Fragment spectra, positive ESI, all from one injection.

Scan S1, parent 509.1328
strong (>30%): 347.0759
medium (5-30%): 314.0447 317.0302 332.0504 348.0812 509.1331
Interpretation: Likely formula C23H24O13 ([M+H]+, ion C23H25O13+). Estimated probability 0.98. It comes off at 122 s.
Annotated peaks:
509.1331: C23H25O13+ (precursor)
347.0759: C17H15O8+ (loss of C6H10O5)
317.0302: C15H9O8+ (loss of C8H16O5)

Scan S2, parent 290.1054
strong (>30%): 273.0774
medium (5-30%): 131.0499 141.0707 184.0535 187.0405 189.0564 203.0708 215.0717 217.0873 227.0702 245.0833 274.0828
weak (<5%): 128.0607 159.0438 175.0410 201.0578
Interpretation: Likely formula C15H12O5 ([M+NH4]+, ion C15H16NO5+). Class: Coumarins and derivatives. Estimated probability 0.95. It comes off at 143 s.
Candidates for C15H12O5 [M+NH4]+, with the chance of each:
7-methoxy-8-(3-methyl-5-oxo-2H-furan-4-yl)chromen-2-one, COc1ccc2ccc(=O)oc2c1C1=C(C)COC1=O: 0.15
7-methoxy-8-(4-methyl-5-oxo-2H-furan-3-yl)chromen-2-one, COc1ccc2ccc(=O)oc2c1C1=C(C)C(=O)OC1: 0.05
other: 0.80
Annotated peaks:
273.0774: C15H13O5+ (loss of NH3)
245.0833: C14H13O4+ (loss of CH3NO)
227.0702: C14H11O3+ (loss of CH5NO2)
217.0873: C13H13O3+ (loss of C2H3NO2)
215.0717: C13H11O3+ (loss of C2H5NO2)
203.0708: C12H11O3+ (loss of C3H5NO2)
189.0564: C11H9O3+ (loss of C4H7NO2)
187.0405: C11H7O3+ (loss of C4H9NO2)
159.0438: C10H7O2+ (loss of C5H9NO3)
141.0707: C11H9+ (loss of C4H7NO5)
131.0499: C9H7O+ (loss of C6H9NO4)

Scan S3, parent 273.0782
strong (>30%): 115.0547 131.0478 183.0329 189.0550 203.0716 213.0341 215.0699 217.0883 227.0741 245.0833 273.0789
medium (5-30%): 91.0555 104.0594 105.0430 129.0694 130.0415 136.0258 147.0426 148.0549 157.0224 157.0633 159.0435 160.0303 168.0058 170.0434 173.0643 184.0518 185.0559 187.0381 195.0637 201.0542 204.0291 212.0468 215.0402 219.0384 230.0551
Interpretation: Best structure, with high confidence: 7-methoxy-8-(3-methyl-5-oxo-2H-furan-4-yl)chromen-2-one, COc1ccc2ccc(=O)oc2c1C1=C(C)COC1=O (C15H12O5, [M+H]+). Class: Coumarins and derivatives. Estimated probability 1.00. It comes off at 146 s.
Candidates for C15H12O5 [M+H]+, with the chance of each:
7-methoxy-8-(3-methyl-5-oxo-2H-furan-4-yl)chromen-2-one, COc1ccc2ccc(=O)oc2c1C1=C(C)COC1=O: 1.00
other: 0.00
Annotated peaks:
273.0789: C15H13O5+ (precursor)
245.0833: C14H13O4+ (loss of CO)
217.0883: C13H13O3+ (loss of C2O2)
215.0699: C13H11O3+ (loss of C2H2O2)
203.0716: C12H11O3+ (loss of C3H2O2)
201.0542: C12H9O3+ (loss of C3H4O2)
189.0550: C11H9O3+ (loss of C4H4O2)
187.0381: C11H7O3+ (loss of C4H6O2)
159.0435: C10H7O2+ (loss of C5H6O3)
157.0633: C11H9O+ (loss of C4H4O4)
147.0426: C9H7O2+ (loss of C6H6O3)
131.0478: C9H7O+ (loss of C6H6O4)
129.0694: C10H9+ (loss of C5H4O5)
115.0547: C9H7+ (loss of C6H6O5)
91.0555: C7H7+ (loss of C8H6O5)

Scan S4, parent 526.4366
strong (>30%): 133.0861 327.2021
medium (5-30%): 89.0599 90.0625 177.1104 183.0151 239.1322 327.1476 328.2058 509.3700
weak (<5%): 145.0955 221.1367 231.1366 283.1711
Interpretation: Likely formula C27H56O8 ([M+NH4]+, ion C27H60NO8+). Class: Organooxygen compounds. Estimated probability 0.94. It comes off at 264 s.
Candidates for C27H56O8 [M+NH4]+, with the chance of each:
CCCCCCCCCCCCCOCCOCCOCCOCCOCCOCCOCCO: 0.19
CCCCCCCCCCCC(C)OCCOCCOCCOCCOCCOCCOCCO (in silico): 0.10
other: 0.71
Annotated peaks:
327.2021: C14H31O8+ (loss of C13H29N)
231.1366: C15H19O2+

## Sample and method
MS platform: Maxis II HD Bruker q-TOF
Preparation in this study: Pooled pure compounds per plate column, analysed by LC-ESI-MS/MS on a Maxis II HD Bruker q-TOF in positive mode with one LC method.
Material: 7-methoxy-8-(3-methyl-5-oxo-2H-furan-4-yl)chromen-2-one
Run type: standard
Data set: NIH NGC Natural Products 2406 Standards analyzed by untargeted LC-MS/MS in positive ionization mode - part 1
